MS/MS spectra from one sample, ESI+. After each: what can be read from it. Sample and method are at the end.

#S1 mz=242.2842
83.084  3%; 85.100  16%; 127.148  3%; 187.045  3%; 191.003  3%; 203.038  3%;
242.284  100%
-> Composition C16H36N+; not identified further. Class: Organonitrogen compounds. Retention 4.6 min.
Peak formulas, by exact mass: m/z 83.084 C6H11+; m/z 85.100 C6H13+; m/z 127.148 C9H19+; m/z 242.284 C16H36N+ precursor

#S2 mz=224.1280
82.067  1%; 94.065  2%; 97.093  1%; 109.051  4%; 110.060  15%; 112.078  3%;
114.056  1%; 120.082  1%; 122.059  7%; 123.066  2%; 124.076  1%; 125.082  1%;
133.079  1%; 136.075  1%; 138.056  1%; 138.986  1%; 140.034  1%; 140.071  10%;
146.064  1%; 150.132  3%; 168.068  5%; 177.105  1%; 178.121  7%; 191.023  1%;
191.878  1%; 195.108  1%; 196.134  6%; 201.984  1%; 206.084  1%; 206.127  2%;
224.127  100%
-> Composition C12H18NO3+; not identified further. Retention 2.9 min.
Peak formulas, by exact mass: m/z 94.065 C6H8N+; m/z 109.051 C6H7NO+•; m/z 110.060 C6H8NO+; m/z 122.059 C7H8NO+; m/z 124.076 C7H10NO+; m/z 136.075 C8H10NO+ loss of C4H8O2; m/z 140.034 C6H6NO3+ loss of C6H12; m/z 140.071 C7H10NO2+ loss of C5H8O; m/z 178.121 C11H16NO+ loss of CH2O2; m/z 196.134 C11H18NO2+ loss of CO; m/z 224.127 C12H18NO3+ precursor

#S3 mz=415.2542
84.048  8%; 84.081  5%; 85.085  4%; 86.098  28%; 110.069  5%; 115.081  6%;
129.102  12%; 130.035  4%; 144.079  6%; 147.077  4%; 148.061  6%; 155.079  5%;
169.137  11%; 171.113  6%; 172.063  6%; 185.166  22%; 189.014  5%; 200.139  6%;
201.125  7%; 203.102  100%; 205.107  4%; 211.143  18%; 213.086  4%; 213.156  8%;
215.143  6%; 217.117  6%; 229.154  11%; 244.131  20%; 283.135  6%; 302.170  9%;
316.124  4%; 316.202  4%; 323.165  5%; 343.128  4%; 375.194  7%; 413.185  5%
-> Composition C19H35N4O6+; not identified further. This ion alone may not settle the call. Retention 1.3 min.
Peak formulas, by exact mass: m/z 84.081 C5H10N+; m/z 129.102 C6H13N2O+; m/z 144.079 C10H10N+; m/z 147.077 C5H11N2O3+; m/z 148.061 C5H10NO4+; m/z 171.113 C8H15N2O2+; m/z 189.014 C5H5N2O6+; m/z 200.139 C9H18N3O2+; m/z 203.102 C8H15N2O4+; m/z 211.143 C11H19N2O2+; m/z 213.086 C9H13N2O4+; m/z 215.143 C15H19O+; m/z 217.117 C9H17N2O4+; m/z 229.154 C11H21N2O3+; m/z 302.170 C13H24N3O5+; m/z 316.202 C18H26N3O2+ loss of CH9NO4

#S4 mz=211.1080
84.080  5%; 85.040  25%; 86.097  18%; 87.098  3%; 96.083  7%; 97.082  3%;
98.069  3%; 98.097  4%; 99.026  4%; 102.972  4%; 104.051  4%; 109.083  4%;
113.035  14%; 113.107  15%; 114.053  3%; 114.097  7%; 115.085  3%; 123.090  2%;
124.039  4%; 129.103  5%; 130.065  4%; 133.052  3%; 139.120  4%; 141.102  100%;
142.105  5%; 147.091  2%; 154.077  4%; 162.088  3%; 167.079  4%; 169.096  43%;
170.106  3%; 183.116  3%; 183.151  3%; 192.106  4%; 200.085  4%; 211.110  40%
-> Composition C10H15N2O3+; not identified further. Class: Carboxylic acids and derivatives. May be an in-source fragment. Retention 0.7 min.
Peak formulas, by exact mass: m/z 84.080 C5H10N+; m/z 85.040 C3H5N2O+; m/z 86.097 C5H12N+; m/z 98.097 C6H12N+; m/z 113.035 C4H5N2O2+ loss of C6H10O; m/z 113.107 C6H13N2+ loss of C4H2O3; m/z 129.103 C6H13N2O+ loss of C4H2O2; m/z 130.065 C9H8N+ loss of CH7NO3; m/z 141.102 C7H13N2O+ loss of C3H2O2; m/z 169.096 C8H13N2O2+ loss of C2H2O

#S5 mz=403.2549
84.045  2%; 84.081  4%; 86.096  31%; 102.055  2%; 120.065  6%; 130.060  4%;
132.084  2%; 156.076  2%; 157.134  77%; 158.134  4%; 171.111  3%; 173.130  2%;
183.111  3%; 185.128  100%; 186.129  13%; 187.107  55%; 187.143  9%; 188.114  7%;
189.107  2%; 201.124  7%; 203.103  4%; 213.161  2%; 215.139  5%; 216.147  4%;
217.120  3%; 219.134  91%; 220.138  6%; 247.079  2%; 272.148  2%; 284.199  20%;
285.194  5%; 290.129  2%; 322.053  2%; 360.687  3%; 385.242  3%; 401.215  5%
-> Likely formula C18H34N4O6 ([M+H]+, ion C18H35N4O6+). Class: Polypeptides. Retention 1.4 min.
Peak formulas, by exact mass: m/z 84.081 C5H10N+; m/z 86.096 C5H12N+; m/z 120.065 C4H10NO3+; m/z 130.060 C4H8N3O2+; m/z 157.134 C8H17N2O+; m/z 185.128 C9H17N2O2+; m/z 187.107 C8H15N2O3+; m/z 187.143 C9H19N2O2+; m/z 201.124 C9H17N2O3+; m/z 215.139 C10H19N2O3+; m/z 219.134 C9H19N2O4+

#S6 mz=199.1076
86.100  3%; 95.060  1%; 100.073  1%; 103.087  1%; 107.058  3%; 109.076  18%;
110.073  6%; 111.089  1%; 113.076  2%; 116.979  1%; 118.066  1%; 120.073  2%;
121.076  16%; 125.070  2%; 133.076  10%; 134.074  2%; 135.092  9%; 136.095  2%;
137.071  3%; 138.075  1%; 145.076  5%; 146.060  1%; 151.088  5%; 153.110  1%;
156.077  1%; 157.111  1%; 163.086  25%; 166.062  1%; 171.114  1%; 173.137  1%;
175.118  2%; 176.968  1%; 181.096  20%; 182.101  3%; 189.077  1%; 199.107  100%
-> Composition C9H15N2O3+; not identified further. Class: Diazines. May be an in-source fragment. Retention 0.5 min.
Peak formulas, by exact mass: m/z 103.087 C4H11N2O+ loss of C5H4O2; m/z 109.076 C6H9N2+ loss of C3H6O3; m/z 121.076 C7H9N2+ loss of C2H6O3; m/z 125.070 C6H9N2O+ loss of C3H6O2; m/z 133.076 C8H9N2+ loss of CH6O3; m/z 135.092 C8H11N2+ loss of CH2O2 + H2O; m/z 137.071 C7H9N2O+ loss of C2H6O2; m/z 145.076 C9H9N2+ loss of 3 H2O; m/z 146.060 C9H8NO+ loss of 2 H2O + NH3; m/z 163.086 C9H11N2O+ loss of 2 H2O; m/z 181.096 C9H13N2O2+ loss of H2O; m/z 199.107 C9H15N2O3+ precursor

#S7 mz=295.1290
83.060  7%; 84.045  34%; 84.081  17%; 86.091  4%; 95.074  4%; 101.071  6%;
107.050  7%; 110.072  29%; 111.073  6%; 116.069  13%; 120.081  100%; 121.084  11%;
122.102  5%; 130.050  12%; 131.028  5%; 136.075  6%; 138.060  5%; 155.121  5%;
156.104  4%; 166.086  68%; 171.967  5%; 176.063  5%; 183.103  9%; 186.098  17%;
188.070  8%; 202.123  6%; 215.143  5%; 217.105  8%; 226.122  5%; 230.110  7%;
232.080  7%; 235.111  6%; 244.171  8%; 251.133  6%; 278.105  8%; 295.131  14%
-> [M+H]+ of C14H18N2O5: Glutamylphenylalanine, NC(CCC(=O)NC(Cc1ccccc1)C(=O)O)C(=O)O, or an isomer much like it. Class: Carboxylic acids and derivatives. Retention 1.4 min.
Peak formulas, by exact mass: m/z 83.060 C4H7N2+; m/z 84.045 C4H6NO+; m/z 84.081 C5H10N+; m/z 101.071 C4H9N2O+; m/z 107.050 C7H7O+; m/z 120.081 C8H10N+; m/z 130.050 C5H8NO3+; m/z 136.075 C8H10NO+; m/z 166.086 C9H12NO2+; m/z 188.070 C11H10NO2+; m/z 202.123 C13H16NO+ loss of CH3NO4; m/z 217.105 C10H17O5+ loss of C4H2N2; m/z 295.131 C14H19N2O5+ precursor
Structure candidates for C14H18N2O5 [M+H]+, most likely first: Glutamylphenylalanine, NC(CCC(=O)NC(Cc1ccccc1)C(=O)O)C(=O)O 44%; not listed 56%

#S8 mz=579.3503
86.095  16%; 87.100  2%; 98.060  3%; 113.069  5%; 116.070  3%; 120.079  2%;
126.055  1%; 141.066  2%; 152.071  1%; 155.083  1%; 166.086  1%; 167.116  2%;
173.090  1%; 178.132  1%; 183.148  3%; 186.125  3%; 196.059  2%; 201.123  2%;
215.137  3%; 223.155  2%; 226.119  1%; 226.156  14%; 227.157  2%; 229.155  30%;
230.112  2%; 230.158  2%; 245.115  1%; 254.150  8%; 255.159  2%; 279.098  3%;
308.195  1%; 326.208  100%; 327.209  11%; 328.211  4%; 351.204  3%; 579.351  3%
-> Likely formula C28H46N6O7 ([M+H]+, ion C28H47N6O7+). Class: Polypeptides. Retention 2.8 min.
Peak formulas, by exact mass: m/z 86.095 C5H12N+; m/z 229.155 C11H21N2O3+; m/z 254.150 C12H20N3O3+; m/z 579.351 C28H47N6O7+ precursor

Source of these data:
Organism listed for the study: Homo sapiens
Mass spectrometer: maXis
Study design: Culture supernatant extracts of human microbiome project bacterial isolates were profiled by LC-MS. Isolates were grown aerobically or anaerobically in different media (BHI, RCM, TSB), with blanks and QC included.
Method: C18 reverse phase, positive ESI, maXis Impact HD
Setting: aerobic
Material: culture supernatant
Strain: Klebsiella oxytoca MIT 10-5244
Extract: SPE, 100% methanol elution
Medium: tryptic soy broth
Dataset: HMP cultures full set
Repository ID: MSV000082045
